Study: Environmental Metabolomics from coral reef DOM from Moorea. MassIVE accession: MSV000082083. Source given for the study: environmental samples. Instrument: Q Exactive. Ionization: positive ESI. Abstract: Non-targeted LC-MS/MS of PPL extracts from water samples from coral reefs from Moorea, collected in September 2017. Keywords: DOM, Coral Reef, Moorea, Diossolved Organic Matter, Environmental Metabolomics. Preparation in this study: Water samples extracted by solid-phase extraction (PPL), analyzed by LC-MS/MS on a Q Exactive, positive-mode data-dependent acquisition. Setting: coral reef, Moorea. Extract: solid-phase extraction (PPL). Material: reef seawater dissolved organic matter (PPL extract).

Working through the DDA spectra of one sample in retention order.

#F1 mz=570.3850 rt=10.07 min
strong, 10-100%: [83.0857 [C6H11+]; 89.0598 [C4H9O2+]; 99.0441 [C5H7O2+]; 101.0962 [C6H13O+]; 117.0547 [C5H9O3+]; 145.1224 [C8H17O2+]; 159.0657 [C7H11O4+]; 189.1487 [C10H21O3+]; 217.9994; 291.1443 [C13H23O7+]; 302.0452; 346.0435; 347.2068; 391.2335; 458.1704]
weak, 0-10%: [117.0911 [C6H13O2+]; 203.0910 [C9H15O5+]; 247.1172 [C11H19O6+]]
Call: Ion C27H56NO11+, likely [M+NH4]+ of C27H52O11; structure open. (p = 0.97).
Ranked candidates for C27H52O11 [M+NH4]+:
CCCCOCCOCCOCCOCCOC(=O)CCCC(=O)OCCOCCOCCOCCCC (in silico), p=13%
none of these, p=87%

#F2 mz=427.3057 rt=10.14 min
strong, 10-100%: [81.0701 [C6H9+]; 83.0493 [C5H7O+]; 83.0857 [C6H11+]; 95.0856 [C7H11+]; 97.1012 [C7H13+]; 101.0598 [C5H9O2+]; 109.1012 [C8H13+]; 111.0441 [C6H7O2+]; 111.1169 [C8H15+]; 119.0856 [C9H11+]; 129.0546 [C6H9O3+]; 133.1012 [C10H13+]; 147.0652 [C6H11O4+]; 147.1169 [C11H15+]; 161.1326 [C12H17+]; 245.2264 [C18H29+]; 263.2369 [C18H31O+]; 427.3040 [precursor]]
Call: Tentative composition C24H43O6+. (p = 0.79)

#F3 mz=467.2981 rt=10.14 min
strong, 10-100%: [169.0472 [C6H10NaO4+]; 321.2400 [C18H34NaO3+]; 467.2985 [precursor]]
weak, 0-10%: [339.2511 [C18H36NaO4+]; 449.2883 [C24H42NaO6+]]
Call: Ion C24H44NaO7+, likely [M+Na]+ of C24H44O7; structure open. Class: Fatty Acyls. (p = 0.97).
Ranked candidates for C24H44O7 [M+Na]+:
9-(5-carboxypentanoyloxy)-10-hydroxyoctadecanoic acid, CCCCCCCCC(O)C(CCCCCCCC(=O)O)OC(=O)CCCCC(=O)O, p=16%
CCCCCCC(O)CC=CCCCCCCCC(=O)OC(CO)C1OCC(O)C1O, p=6%
none of these, p=78%

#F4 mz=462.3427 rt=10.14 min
strong, 10-100%: [81.0700 [C6H9+]; 83.0857 [C6H11+]; 95.0855 [C7H11+]; 97.1012 [C7H13+]; 101.0597 [C5H9O2+]; 109.1012 [C8H13+]; 111.0441 [C6H7O2+]; 111.1168 [C8H15+]; 123.1168 [C9H15+]; 129.0546 [C6H9O3+]; 133.1012 [C10H13+]; 147.0652 [C6H11O4+]; 147.1169 [C11H15+]; 161.1325 [C12H17+]; 245.2263 [C18H29+]; 263.2368; 299.2577 [C18H35O3+]; 427.3056 [C24H43O6+]]
Call: Ion C24H48NO7+, likely [M+NH4]+ of C24H44O7; structure open. Class: Fatty Acyls. (p = 0.97)

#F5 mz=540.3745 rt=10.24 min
strong, 10-100%: [89.0598 [C4H9O2+]; 101.0962 [C6H13O+]; 133.0861 [C6H13O3+]; 145.1223 [C8H17O2+]; 151.0967 [C6H15O4+]; 155.0704 [C8H11O3+]; 157.0861 [C8H13O3+]; 173.0811 [C8H13O4+]; 189.1486 [C10H21O3+]; 207.1593 [C10H23O4+]; 261.1333 [C12H21O6+]; 305.1592; 361.2226]
weak, 0-10%: [83.0857 [C6H11+]; 111.0441 [C6H7O2+]; 217.1073 [C10H17O5+]; 229.1435 [C12H21O4+]; 317.1960]
Call: Ion C26H54NO10+, likely [M+NH4]+ of C26H50O10; structure open. (p = 0.98).
Ranked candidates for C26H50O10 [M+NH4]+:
bis[2-[2-(2-butoxyethoxy)ethoxy]ethyl] hexanedioate, CCCCOCCOCCOCCOC(=O)CCCCC(=O)OCCOCCOCCOCCCC, p=47%
none of these, p=53%

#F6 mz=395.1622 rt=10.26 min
strong, 10-100%: [89.0599 [C4H9O2+]; 145.1224 [C8H17O2+]; 251.0469 [C12H12O4P+]]
weak, 0-10%: [83.0857 [C6H11+]; 101.0962 [C6H13O+]; 218.9955]
Call: Ion C20H28O6P+, likely [M+H]+ of C20H27O6P; structure open. Class: Organic phosphoric acids and derivatives. (p = 0.93).
Ranked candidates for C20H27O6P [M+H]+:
CCCCOCCOCCOP(=O)(Oc1ccccc1)Oc1ccccc1 (in silico), p=20%
none of these, p=80%

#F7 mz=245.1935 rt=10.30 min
strong, 10-100%: [77.0058 [C2H5OS+]; 83.0857 [C6H11+]; 245.1935 [precursor]]
weak, 0-10%: [81.0701 [C6H9+]; 85.1013 [C6H13+]; 87.0264 [C4H7S+]; 91.0213 [C3H7OS+]; 95.0856 [C7H11+]; 97.1013 [C7H13+]; 101.0420 [C5H9S+]; 105.0371 [C4H9OS+]; 109.1013 [C8H13+]; 111.1169 [C8H15+]; 115.0577 [C6H11S+]; 129.0734 [C7H13S+]; 143.0890 [C8H15S+]; 147.0839 [C7H15OS+]; 161.0995 [C8H17OS+]]
Call: Ion C14H29OS+, likely [M+H]+ of C14H28OS; structure open. (p = 0.90)

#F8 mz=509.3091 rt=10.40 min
strong, 10-100%: [183.0631 [C7H12NaO4+]; 349.2354 [C19H34NaO4+]; 509.3089 [precursor]]
weak, 0-10%: [331.2245 [C19H32NaO3+]]
Call: Ion C26H46NaO8+, likely [M+Na]+ of C26H46O8; structure open. (p = 0.93)
